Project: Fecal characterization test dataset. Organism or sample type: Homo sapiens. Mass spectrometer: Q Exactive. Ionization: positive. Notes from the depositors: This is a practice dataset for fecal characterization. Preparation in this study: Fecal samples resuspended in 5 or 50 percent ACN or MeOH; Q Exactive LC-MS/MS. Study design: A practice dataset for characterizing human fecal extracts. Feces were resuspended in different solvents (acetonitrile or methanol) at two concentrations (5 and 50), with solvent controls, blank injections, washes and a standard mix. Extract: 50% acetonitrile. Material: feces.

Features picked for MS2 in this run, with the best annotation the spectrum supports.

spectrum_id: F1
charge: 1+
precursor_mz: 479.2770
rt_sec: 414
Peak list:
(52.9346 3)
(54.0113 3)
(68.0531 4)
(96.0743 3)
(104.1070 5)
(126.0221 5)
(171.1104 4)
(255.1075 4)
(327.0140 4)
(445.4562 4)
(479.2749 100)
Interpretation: No annotation.

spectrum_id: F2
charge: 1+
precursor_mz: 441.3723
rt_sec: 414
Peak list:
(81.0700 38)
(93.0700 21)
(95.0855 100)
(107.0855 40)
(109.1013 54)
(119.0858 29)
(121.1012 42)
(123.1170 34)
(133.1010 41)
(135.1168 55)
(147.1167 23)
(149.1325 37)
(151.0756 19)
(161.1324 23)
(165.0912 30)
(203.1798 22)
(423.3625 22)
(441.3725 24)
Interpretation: The ion is C30H49O2+. (p = 1.00).
Ranked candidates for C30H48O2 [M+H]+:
allobetulone, CC1(C)CCC23CCC4(C)C(CCC5C6(C)CCC(=O)C(C)(C)C6CCC54C)C2C1OC3 0.08
Betulinaldehyde, C=C(C)C1CCC2(C=O)CCC3(C)C(CCC4C5(C)CCC(O)C(C)(C)C5CCC43C)C12 0.04
CC1(C)CCC23CCC4(C)C(CCC5C6(C)C(=O)CCC(C)(C)C6CCC54C)C2C1OC3 0.04
C=C(C=O)C1CCC2(C)CCC3(C)C(CCC4C5(C)CCC(O)C(C)(C)C5CCC43C)C12 0.03
other 0.81
Peak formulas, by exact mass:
441.3725 precursor
423.3625 C30H47O+
203.1798 C15H23+
165.0912 C10H13O2+
161.1324 C12H17+
151.0756 C9H11O2+
149.1325 C11H17+
147.1167 C11H15+
135.1168 C10H15+
133.1010 C10H13+
123.1170 C9H15+
121.1012 C9H13+
119.0858 C9H11+
109.1013 C8H13+
107.0855 C8H11+
95.0855 C7H11+
93.0700 C7H9+
81.0700 C6H9+

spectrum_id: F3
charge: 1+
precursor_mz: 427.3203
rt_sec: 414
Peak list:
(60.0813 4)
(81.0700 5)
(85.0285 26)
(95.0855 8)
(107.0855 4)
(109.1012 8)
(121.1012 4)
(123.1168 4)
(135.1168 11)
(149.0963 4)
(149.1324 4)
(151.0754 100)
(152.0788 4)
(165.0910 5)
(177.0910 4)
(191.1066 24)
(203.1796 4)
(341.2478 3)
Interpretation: The ion is C28H43O3+. (p = 1.00).
Peak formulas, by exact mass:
203.1796 C15H23+
191.1066 C12H15O2+
165.0910 C10H13O2+
151.0754 C9H11O2+
149.0963 C10H13O+
135.1168 C10H15+
123.1168 C9H15+
121.1012 C9H13+
109.1012 C8H13+
107.0855 C8H11+
95.0855 C7H11+
85.0285 C4H5O2+
81.0700 C6H9+

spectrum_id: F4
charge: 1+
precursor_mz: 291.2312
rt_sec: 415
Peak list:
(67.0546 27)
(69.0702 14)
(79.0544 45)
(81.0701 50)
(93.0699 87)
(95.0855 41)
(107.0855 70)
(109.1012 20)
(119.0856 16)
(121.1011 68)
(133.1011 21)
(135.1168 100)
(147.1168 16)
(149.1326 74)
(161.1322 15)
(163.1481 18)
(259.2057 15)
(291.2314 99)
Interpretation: The ion is C19H31O2+. (p = 1.00).
Peak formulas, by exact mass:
291.2314 precursor
259.2057 C18H27O+
163.1481 C12H19+
161.1322 C12H17+
149.1326 C11H17+
147.1168 C11H15+
135.1168 C10H15+
133.1011 C10H13+
121.1011 C9H13+
119.0856 C9H11+
109.1012 C8H13+
107.0855 C8H11+
95.0855 C7H11+
93.0699 C7H9+
81.0701 C6H9+
79.0544 C6H7+
69.0702 C5H9+
67.0546 C5H7+

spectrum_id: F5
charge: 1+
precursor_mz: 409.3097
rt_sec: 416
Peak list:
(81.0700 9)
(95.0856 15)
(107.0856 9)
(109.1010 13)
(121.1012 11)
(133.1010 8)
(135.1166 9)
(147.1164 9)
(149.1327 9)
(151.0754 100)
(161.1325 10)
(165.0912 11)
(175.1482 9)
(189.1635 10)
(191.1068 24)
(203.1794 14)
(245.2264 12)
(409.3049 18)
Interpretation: The ion is C28H41O2+. (p = 0.99).
Peak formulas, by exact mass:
245.2264 C18H29+
203.1794 C15H23+
191.1068 C12H15O2+
189.1635 C14H21+
175.1482 C13H19+
165.0912 C10H13O2+
161.1325 C12H17+
151.0754 C9H11O2+
149.1327 C11H17+
147.1164 C11H15+
135.1166 C10H15+
133.1010 C10H13+
121.1012 C9H13+
109.1010 C8H13+
107.0856 C8H11+
95.0856 C7H11+
81.0700 C6H9+

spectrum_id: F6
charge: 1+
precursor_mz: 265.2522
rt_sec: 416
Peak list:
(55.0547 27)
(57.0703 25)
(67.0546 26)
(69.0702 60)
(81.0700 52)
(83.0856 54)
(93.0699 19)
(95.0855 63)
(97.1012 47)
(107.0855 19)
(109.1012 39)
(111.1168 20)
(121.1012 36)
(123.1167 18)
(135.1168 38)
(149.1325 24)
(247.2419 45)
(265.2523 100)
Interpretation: The ion is C18H33O+. (p = 1.00).
Peak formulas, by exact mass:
265.2523 precursor
247.2419 C18H31+
149.1325 C11H17+
135.1168 C10H15+
123.1167 C9H15+
121.1012 C9H13+
111.1168 C8H15+
109.1012 C8H13+
107.0855 C8H11+
97.1012 C7H13+
95.0855 C7H11+
93.0699 C7H9+
83.0856 C6H11+
81.0700 C6H9+
69.0702 C5H9+
67.0546 C5H7+
57.0703 C4H9+
55.0547 C4H7+

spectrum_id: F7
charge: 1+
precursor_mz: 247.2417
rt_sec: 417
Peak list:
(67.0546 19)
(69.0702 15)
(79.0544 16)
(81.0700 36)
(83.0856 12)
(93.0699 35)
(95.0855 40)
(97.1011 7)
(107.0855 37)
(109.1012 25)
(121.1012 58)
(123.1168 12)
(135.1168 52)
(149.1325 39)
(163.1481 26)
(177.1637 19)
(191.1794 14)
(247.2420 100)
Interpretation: The ion is C18H31+. (p = 1.00).
Peak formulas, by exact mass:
247.2420 precursor
191.1794 C14H23+
177.1637 C13H21+
163.1481 C12H19+
149.1325 C11H17+
135.1168 C10H15+
123.1168 C9H15+
121.1012 C9H13+
109.1012 C8H13+
107.0855 C8H11+
97.1011 C7H13+
95.0855 C7H11+
93.0699 C7H9+
83.0856 C6H11+
81.0700 C6H9+
79.0544 C6H7+
69.0702 C5H9+
67.0546 C5H7+

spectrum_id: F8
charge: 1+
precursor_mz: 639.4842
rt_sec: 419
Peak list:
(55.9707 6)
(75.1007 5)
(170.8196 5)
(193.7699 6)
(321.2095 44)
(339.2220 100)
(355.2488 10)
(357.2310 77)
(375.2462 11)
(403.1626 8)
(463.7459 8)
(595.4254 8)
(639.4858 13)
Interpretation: No confident match or formula.
